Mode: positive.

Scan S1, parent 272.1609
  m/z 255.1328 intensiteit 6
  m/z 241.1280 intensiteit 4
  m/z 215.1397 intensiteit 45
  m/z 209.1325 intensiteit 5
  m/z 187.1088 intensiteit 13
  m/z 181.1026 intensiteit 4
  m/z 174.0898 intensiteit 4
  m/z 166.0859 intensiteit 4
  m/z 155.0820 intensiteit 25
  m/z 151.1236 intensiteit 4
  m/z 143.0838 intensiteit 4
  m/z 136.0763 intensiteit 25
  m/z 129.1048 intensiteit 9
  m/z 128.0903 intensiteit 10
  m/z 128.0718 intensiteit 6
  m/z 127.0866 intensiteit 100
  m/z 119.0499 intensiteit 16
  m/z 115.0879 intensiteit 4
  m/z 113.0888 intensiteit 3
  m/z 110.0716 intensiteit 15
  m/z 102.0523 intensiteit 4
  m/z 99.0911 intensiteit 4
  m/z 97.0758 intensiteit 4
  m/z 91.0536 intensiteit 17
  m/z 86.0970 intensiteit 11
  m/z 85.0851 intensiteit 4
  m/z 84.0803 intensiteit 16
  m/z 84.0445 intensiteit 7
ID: Ion formula C12H22N3O4+; adduct and structure open. Estimated probability 0.99. Eluted at 1.0 min.
Ranked candidates for C12H21N3O4 [M+H]+: Gly-Pro-Val, CC(C)C(NC(=O)C1CCCN1C(=O)CN)C(=O)O 0.22 | not listed 0.78
Fragment ions: 84.0445 C4H6NO+ | 84.0803 C5H10N+ | 86.0970 C5H12N+ | 91.0536 C7H7+ | 110.0716 C5H8N3+ | 119.0499 C8H7O+ | 127.0866 C6H11N2O+ | 136.0763 C8H10NO+ | 155.0820 C7H11N2O2+ | 215.1397 C10H19N2O3+ (C2H3NO lost) | 255.1328 C12H19N2O4+ (NH3 lost)

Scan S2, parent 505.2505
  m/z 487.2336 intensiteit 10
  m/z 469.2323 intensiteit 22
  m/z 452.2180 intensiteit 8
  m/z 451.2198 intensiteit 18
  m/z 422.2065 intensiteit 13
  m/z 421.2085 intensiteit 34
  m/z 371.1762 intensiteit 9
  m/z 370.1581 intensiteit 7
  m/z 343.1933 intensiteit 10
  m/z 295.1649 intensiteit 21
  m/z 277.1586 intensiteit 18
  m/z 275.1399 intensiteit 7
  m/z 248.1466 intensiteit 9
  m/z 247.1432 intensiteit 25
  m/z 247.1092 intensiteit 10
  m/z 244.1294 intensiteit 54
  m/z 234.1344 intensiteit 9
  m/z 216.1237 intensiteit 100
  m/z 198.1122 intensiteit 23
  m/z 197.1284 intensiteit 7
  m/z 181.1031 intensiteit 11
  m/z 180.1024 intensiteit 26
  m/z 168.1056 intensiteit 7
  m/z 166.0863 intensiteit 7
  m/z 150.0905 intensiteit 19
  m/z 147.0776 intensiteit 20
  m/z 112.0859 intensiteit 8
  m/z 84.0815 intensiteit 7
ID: Ion C21H37N4O10+, likely [M+H]+ of C21H36N4O10; structure open. Likely class: Carboxylic acids and derivatives. Estimated probability 0.90. Eluted at 1.0 min.
Ranked candidates for C21H36N4O10 [M+H]+: CC(C)C(NCC(=O)C(O)C(O)C(O)CO)C(=O)N1CCCC1C(=O)NC(CCC(N)=O)C(=O)O (in silico) 0.05 | CC(C)C(NCC1(O)OCC(O)C(O)C1O)C(=O)N1CCCC1C(=O)NC(CCC(N)=O)C(=O)O (in silico) 0.05 | not listed 0.90
Fragment ions: 84.0815 C5H10N+ | 112.0859 C5H10N3+ | 150.0905 C9H12NO+ | 166.0863 C9H12NO2+ | 180.1024 C10H14NO2+ | 197.1284 C10H17N2O2+ | 198.1122 C10H16NO3+ | 216.1237 C10H18NO4+ | 234.1344 C10H20NO5+ | 244.1294 C10H18N3O4+ | 247.1092 C13H15N2O3+ | 247.1432 C14H19N2O2+ | 275.1399 C15H19N2O3+ | 295.1649 C15H23N2O4+ | 371.1762 C12H27N4O9+ | 451.2198 C21H31N4O7+ (3 H2O lost)

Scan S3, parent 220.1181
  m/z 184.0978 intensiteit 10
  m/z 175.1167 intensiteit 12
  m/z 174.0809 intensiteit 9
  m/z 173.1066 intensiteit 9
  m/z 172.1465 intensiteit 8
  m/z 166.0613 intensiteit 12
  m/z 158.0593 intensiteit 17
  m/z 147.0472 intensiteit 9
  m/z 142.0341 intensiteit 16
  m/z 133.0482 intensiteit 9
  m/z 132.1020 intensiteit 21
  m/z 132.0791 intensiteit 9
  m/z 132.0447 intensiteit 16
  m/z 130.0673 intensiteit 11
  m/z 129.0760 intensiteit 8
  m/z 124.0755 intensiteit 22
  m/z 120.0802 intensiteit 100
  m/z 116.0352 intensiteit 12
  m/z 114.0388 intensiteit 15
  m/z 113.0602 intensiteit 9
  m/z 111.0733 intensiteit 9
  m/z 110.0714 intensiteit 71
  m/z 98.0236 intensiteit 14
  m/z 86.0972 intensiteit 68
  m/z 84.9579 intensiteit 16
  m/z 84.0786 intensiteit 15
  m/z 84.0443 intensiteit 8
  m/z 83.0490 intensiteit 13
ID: Ion formula C9H18NO5+; adduct and structure open. Estimated probability 0.98. Eluted at 1.4 min.
Ranked candidates for C9H17NO5 [M+H]+: pantothenic acid, CC(C)(CO)C(O)C(=O)NCCC(=O)O 0.10 | not listed 0.90
Fragment ions: 83.0490 C5H7O+ | 84.0443 C4H6NO+ | 86.0972 C5H12N+ | 98.0236 C4H4NO2+ | 113.0602 C6H9O2+ | 116.0352 C4H6NO3+ | 120.0802 C8H10N+ | 124.0755 C7H10NO+ (C2H8O4 lost) | 132.0447 C8H6NO+ (CH12O4 lost) | 132.1020 C6H14NO2+ (C3H4O3 lost) | 184.0978 C9H14NO3+ (2 H2O lost)

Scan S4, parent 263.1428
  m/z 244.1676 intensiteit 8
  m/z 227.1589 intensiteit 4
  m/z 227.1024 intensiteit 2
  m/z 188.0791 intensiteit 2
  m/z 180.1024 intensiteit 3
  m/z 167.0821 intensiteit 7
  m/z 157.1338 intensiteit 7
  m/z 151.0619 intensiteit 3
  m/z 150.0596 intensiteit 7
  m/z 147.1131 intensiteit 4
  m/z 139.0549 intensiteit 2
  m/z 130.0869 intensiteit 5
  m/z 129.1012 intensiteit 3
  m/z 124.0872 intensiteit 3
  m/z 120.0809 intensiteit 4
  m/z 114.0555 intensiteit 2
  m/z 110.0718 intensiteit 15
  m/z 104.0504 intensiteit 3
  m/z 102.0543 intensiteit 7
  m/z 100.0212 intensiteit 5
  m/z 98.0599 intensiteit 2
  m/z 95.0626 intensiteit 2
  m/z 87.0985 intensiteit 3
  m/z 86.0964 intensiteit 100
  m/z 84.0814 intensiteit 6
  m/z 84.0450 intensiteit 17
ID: Tentative: H-Ile-Met-OH (C11H22N2O3S, [M+H]+), CCC(C)C(N)C(=O)NC(CCSC)C(=O)O, or a close isomer. Eluted at 2.2 min.
Fragment ions: 84.0450 C4H6NO+ | 84.0814 C5H10N+ | 86.0964 C5H12N+ | 104.0504 C7H6N+ | 120.0809 C8H10N+ | 129.1012 C6H13N2O+ | 130.0869 C6H12NO2+ | 147.1131 C6H15N2O2+

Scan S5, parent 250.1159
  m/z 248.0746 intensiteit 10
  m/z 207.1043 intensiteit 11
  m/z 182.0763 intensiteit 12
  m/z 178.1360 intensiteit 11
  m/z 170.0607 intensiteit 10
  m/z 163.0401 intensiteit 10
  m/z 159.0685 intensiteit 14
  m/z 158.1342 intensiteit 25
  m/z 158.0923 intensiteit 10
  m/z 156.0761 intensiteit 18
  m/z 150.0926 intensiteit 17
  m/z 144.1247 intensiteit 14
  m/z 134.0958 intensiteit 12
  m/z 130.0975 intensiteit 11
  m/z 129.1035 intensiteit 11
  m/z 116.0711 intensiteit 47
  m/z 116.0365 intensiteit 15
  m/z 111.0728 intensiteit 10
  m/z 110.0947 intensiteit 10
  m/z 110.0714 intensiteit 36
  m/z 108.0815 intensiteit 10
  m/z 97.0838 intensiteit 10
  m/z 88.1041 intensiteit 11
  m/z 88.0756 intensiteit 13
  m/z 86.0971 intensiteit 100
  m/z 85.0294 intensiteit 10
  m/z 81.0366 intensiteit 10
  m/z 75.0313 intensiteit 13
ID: Ion formula C10H17N3NaO3+; adduct and structure open. Likely class: Carboxylic acids and derivatives. Another ion of the same compound would help confirm this. Estimated probability 0.95. Eluted at 1.6 min.
Fragment ions: 85.0294 C4H5O2+ | 86.0971 C5H12N+ | 88.0756 C4H10NO+ | 108.0815 C7H10N+ | 110.0714 C5H8N3+ | 110.0947 C5H13NNa+ | 116.0365 C7H4N2+• | 116.0711 C5H10NO2+ | 130.0975 C5H12N3O+ | 134.0958 C9H12N+ | 156.0761 C6H10N3O2+ (C4H7NaO lost) | 158.0923 C6H12N3O2+ (C4H5NaO lost) | 159.0685 C10H9NO+•

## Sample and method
Organism: Prevotella bivia
Mass spectrometer: maXis
Study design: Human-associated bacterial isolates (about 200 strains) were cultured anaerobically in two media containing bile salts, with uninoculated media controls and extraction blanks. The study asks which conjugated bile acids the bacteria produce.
Material: bacterial culture
Time: 72 h anaerobic incubation
Strain: Prevotella bivia DNF00188
Medium: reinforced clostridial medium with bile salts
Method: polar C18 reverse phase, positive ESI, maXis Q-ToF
Extract: methanol
Project: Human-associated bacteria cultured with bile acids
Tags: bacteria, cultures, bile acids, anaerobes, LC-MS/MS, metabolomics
